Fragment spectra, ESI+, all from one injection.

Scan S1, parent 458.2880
(50.921 4.2)
(86.097 2.4) "C5H12N+"
(89.060 4.2)
(119.086 18.5) "C9H11+"
(133.086 3.3)
(135.081 4.6) "C9H11O+"
(165.091 10.1) "C10H13O2+"
(416.650 2.6)
(440.279 4.6) "C25H39NNaO4+ loss of H2O"
(458.288 100.0) "C25H41NNaO5+ (precursor)"
ID: Likely formula C25H41NO5 ([M+Na]+, ion C25H41NNaO5+). Likely class: Benzene and substituted derivatives. Another ion of the same compound would help confirm this. Estimated probability 0.93. Retention 356 s.

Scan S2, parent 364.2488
(57.070 12.2) "C4H9+"
(71.086 10.0) "C5H11+"
(90.977 15.9)
(95.086 10.9) "C7H11+"
(110.060 7.3) "C6H8NO+"
(136.040 88.6) "C7H6NO2+"
(137.043 7.3)
(154.050 12.7) "C7H8NO3+"
(346.239 17.3) "C21H32NO3+ loss of H2O"
(364.249 100.0) "C21H34NO4+ (precursor)"
ID: Ion formula C21H34NO4+; adduct and structure open. Likely class: Benzene and substituted derivatives. Estimated probability 1.00. Retention 379 s.

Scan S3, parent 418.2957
(57.070 32.7) "C4H9+"
(69.070 45.0) "C5H9+"
(81.070 24.6) "C6H9+"
(83.086 30.9) "C6H11+"
(95.086 28.1) "C7H11+"
(97.101 26.7) "C7H13+"
(136.040 100.0) "C7H6NO2+"
(137.060 27.5) "C8H9O2+"
(154.050 54.1) "C7H8NO3+"
(418.296 84.1) "C25H40NO4+ (precursor)"
ID: Ion formula C25H40NO4+; adduct and structure open. Likely class: Benzene and substituted derivatives. Estimated probability 1.00. Retention 356 s.

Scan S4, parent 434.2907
(57.070 19.7) "C4H9+"
(71.086 18.9) "C5H11+"
(81.070 23.7) "C6H9+"
(83.086 14.5) "C6H11+"
(95.086 14.9) "C7H11+"
(97.101 14.3) "C7H13+"
(123.117 12.4) "C9H15+"
(136.040 100.0) "C7H6NO2+"
(141.128 12.8) "C9H17O+"
(154.050 28.3) "C7H8NO3+"
ID: Ion formula C25H40NO5+; adduct and structure open. Likely class: Benzene and substituted derivatives. Estimated probability 1.00. Retention 363 s.

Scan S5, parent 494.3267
(81.070 57.6) "C6H9+"
(95.086 70.7) "C7H11+"
(107.086 53.8) "C8H11+"
(121.101 69.5) "C9H13+"
(135.117 85.7) "C10H15+"
(149.133 56.4) "C11H17+"
(154.050 55.5) "C7H8NO3+"
(323.274 82.4) "C24H35+"
(341.284 88.2) "C24H37O+"
(494.327 100.0) "C31H44NO4+ (precursor)"
ID: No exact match. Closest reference: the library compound, CC(CCC(=O)O)C1CCC2C3CCC4CC(Nc5cc(C(=O)O)ccc5O)CCC4(C)C3CCC12C ([M+H]+ 512.3370), shifted by -18.0106 (-H2O). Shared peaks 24, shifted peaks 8. That gives C31H44NO4+. Treat the relationship as a lead only. Retention 348 s.

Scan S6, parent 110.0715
(68.050 9.4) "C4H6N+ loss of CH2N2"
(69.045 24.9) "C3H5N2+ loss of C2H3N"
(70.065 20.0) "C4H8N+ loss of CN2"
(81.045 2.5) "C4H5N2+ loss of CH3N"
(83.061 5.2) "C4H7N2+ loss of HCN"
(88.004 10.2)
(93.045 3.5) "C5H5N2+ loss of NH3"
(94.065 2.3)
(97.010 6.7)
(110.072 100.0) "C5H8N3+ (precursor)"
ID: Ion formula C5H8N3+; adduct and structure open. Estimated probability 1.00. Retention 493 s.

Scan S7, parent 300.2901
(57.070 8.7) "C4H9+"
(62.061 100.0) "C2H8NO+"
(71.086 6.5) "C5H11+"
(81.070 3.7) "C6H9+"
(85.101 3.1) "C6H13+"
(89.060 2.3)
(95.086 3.9) "C7H11+"
(109.102 3.3) "C8H13+"
(283.264 11.5) "C18H35O2+ loss of NH3"
(300.290 13.2) "C18H38NO2+ (precursor)"
ID: Neutral formula C18H37NO2 ([M+H]+); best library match Palmitoylethanolamide, SMILES C(CCCCCCCCC)CCCCCC(=O)NCCO. The spectrum does not place double bonds or branches. Belongs to Organic acids and derivatives / Carboximidic acids and derivatives. Retention 368 s.

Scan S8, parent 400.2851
(55.055 17.3) "C4H7+"
(57.070 17.6) "C4H9+"
(71.086 18.6) "C5H11+"
(74.097 15.4) "C4H12N+"
(81.070 17.3) "C6H9+"
(123.044 100.0) "C7H7O2+"
(137.024 15.5) "C7H5O3+"
(149.060 41.3) "C9H9O2+"
(163.076 24.7) "C10H11O2+"
(400.285 61.7) "C25H38NO3+ (precursor)"
ID: Likely formula C25H37NO3 ([M+H]+, ion C25H38NO3+). Estimated probability 0.77. Retention 340 s.

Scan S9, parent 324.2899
(60.045 5.3) "C2H6NO+"
(82.065 5.3)
(95.086 5.3) "C7H11+"
(109.101 4.2) "C8H13+"
(121.102 3.7) "C9H13+"
(252.269 10.3) "C17H34N+ loss of C3H4O2"
(264.269 100.0) "C18H34N+ loss of C2H4O2"
(265.272 22.9)
(294.280 4.2) "C19H36NO+ loss of CH2O"
(306.279 5.9) "C20H36NO+ loss of H2O"
ID: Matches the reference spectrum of Cer 18:1;O2/2:0: C20H39NO3, ion [M+H-H2O]+. Double-bond positions are not determined. Class: ceramide. Retention 349 s.

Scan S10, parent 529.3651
(95.086 22.6) "C7H11+"
(135.117 28.2) "C10H15+"
(149.133 25.4) "C11H17+"
(154.050 22.4) "C7H8NO3+"
(177.128 21.4) "C12H17O+"
(236.092 26.2) "C12H14NO4+"
(323.274 47.7) "C24H35+"
(341.284 51.1) "C24H37O+"
(494.327 100.0) "C31H44NO4+ loss of H2O + NH3"
(495.330 39.5)
ID: Likely formula C31H45NO5 ([M+NH4]+, ion C31H49N2O5+). Likely class: Steroids and steroid derivatives. Estimated probability 0.92. Retention 348 s.
Candidates for C31H45NO5 [M+NH4]+, with the chance of each: 0.15 CC(CCC(=O)Nc1ccc(O)c(C(=O)O)c1)C1CCC2C3CCC4CC(O)CCC4(C)C3CCC12C (in silico); 0.06 CC(CCC(=O)Nc1ccc(O)c(C(=O)O)c1)C1CCC2C3C(O)CC4CCCCC4(C)C3CCC12C; 0.79 other

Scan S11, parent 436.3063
(57.070 14.0) "C4H9+"
(69.070 18.5) "C5H9+"
(81.070 12.3) "C6H9+"
(83.086 19.2) "C6H11+"
(95.086 14.4) "C7H11+"
(97.101 14.0) "C7H13+"
(136.040 53.2) "C7H6NO2+"
(154.050 30.8) "C7H8NO3+"
(418.296 100.0) "C25H40NO4+ loss of H2O"
(419.299 28.0)
ID: Ion formula C25H42NO5+; adduct and structure open. Likely class: Benzene and substituted derivatives. Estimated probability 1.00. Retention 356 s.

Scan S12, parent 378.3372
(57.070 17.2) "C4H9+"
(67.055 17.2) "C5H7+"
(81.070 22.0) "C6H9+"
(89.060 18.2)
(95.086 22.1) "C7H11+"
(109.101 15.1) "C8H13+"
(121.101 13.3) "C9H13+"
(343.222 12.0)
(360.327 100.0) "C24H42NO+ loss of H2O"
(361.330 32.7)
ID: Ion formula C24H44NO2+; adduct and structure open. Estimated probability 1.00. Retention 365 s.

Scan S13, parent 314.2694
(69.070 15.1) "C5H9+"
(81.070 31.5) "C6H9+"
(86.097 80.3)
(95.086 35.7) "C7H11+"
(109.101 17.4) "C8H13+"
(121.102 21.9) "C9H13+"
(132.102 49.0)
(261.222 15.7) "C18H29O+ loss of 2 H2O + NH3"
(279.232 100.0) "C18H31O2+ loss of H2O + NH3"
(280.236 20.4)
ID: Ion formula C18H36NO3+; adduct and structure open. Estimated probability 1.00. Retention 346 s.

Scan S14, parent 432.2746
(67.055 20.8) "C5H7+"
(69.070 24.1) "C5H9+"
(81.070 30.9) "C6H9+"
(95.086 30.5) "C7H11+"
(119.086 100.0) "C9H11+"
(121.102 19.0) "C9H13+"
(135.081 38.5) "C9H11O+"
(136.040 90.3) "C7H6NO2+"
(154.050 20.0) "C7H8NO3+"
(279.232 35.5) "C18H31O2+"
ID: Ion formula probably C25H38NO5+. Estimated probability 0.89. Retention 347 s.

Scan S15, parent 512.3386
(81.070 43.4) "C6H9+"
(95.086 50.3) "C7H11+"
(121.101 48.8) "C9H13+"
(135.117 60.5) "C10H15+"
(149.133 52.7) "C11H17+"
(177.128 45.2) "C12H17O+"
(236.092 44.8) "C12H14NO4+"
(323.273 84.4) "C24H35+"
(341.284 82.2) "C24H37O+"
(494.327 100.0) "C31H44NO4+ loss of H2O"
ID: Likely formula C31H45NO5 ([M+H]+, ion C31H46NO5+). Likely class: Steroids and steroid derivatives. Estimated probability 0.97. Retention 350 s.
Candidates for C31H45NO5 [M+H]+, with the chance of each: 0.20 CC(CCC(=O)Nc1ccc(O)c(C(=O)O)c1)C1CCC2C3CCC4CC(O)CCC4(C)C3CCC12C (in silico); 0.05 CC(CCC(=O)Nc1ccc(O)c(C(=O)O)c1)C1CCC2C3C(O)CC4CCCCC4(C)C3CCC12C; 0.75 other

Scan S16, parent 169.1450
(59.061 64.7) "C2H7N2+"
(83.061 28.0) "C4H7N2+ loss of C4H10N2"
(85.076 24.9) "C4H9N2+ loss of C4H8N2"
(98.071 37.8) "C4H8N3+ loss of C4H9N"
(100.112 82.8) "C6H14N+ loss of C2H3N3"
(109.065 24.7)
(111.044 39.2)
(111.092 100.0) "C6H11N2+ loss of C2H6N2"
(124.087 53.1) "C6H10N3+ loss of C2H7N"
(169.145 27.6) "C8H17N4+ (precursor)"
ID: Likely formula C8H16N4 ([M+H]+, ion C8H17N4+). Estimated probability 0.80. Retention 435 s.

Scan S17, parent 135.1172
(72.081 22.2)
(91.001 28.7)
(91.054 34.3) "C7H7+ loss of C3H8"
(91.890 27.1)
(93.070 22.0) "C7H9+ loss of C3H6"
(95.061 53.4)
(107.086 100.0) "C8H11+ loss of C2H4"
(119.061 17.3)
(119.086 15.9) "C9H11+ loss of CH4"
(135.117 88.9) "C10H15+ (precursor)"
ID: Ion formula C10H15+; adduct and structure open. Estimated probability 1.00. Retention 371 s.
Candidates for C10H16O [M+H-H2O]+, with the chance of each: 0.23 Carveol, C=C(C)C1CC=C(C)C(O)C1; 0.04 Pinocarveol, C=C1C(O)CC2CC1C2(C)C; 0.03 C=C(C)C1CCC(C)=CC1O; 0.03 Myrtenol, CC1(C)C2CC=C(CO)C1C2; 0.67 other

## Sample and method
Species: Homo sapiens
MS platform: Q Exactive
Study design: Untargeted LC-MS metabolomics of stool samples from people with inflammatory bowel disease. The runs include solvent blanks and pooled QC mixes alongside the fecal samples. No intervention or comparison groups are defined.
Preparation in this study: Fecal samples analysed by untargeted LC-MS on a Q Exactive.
Clinical group: inflammatory bowel disease
Material: feces
Dataset: IBD Stool Samples Metabolomics
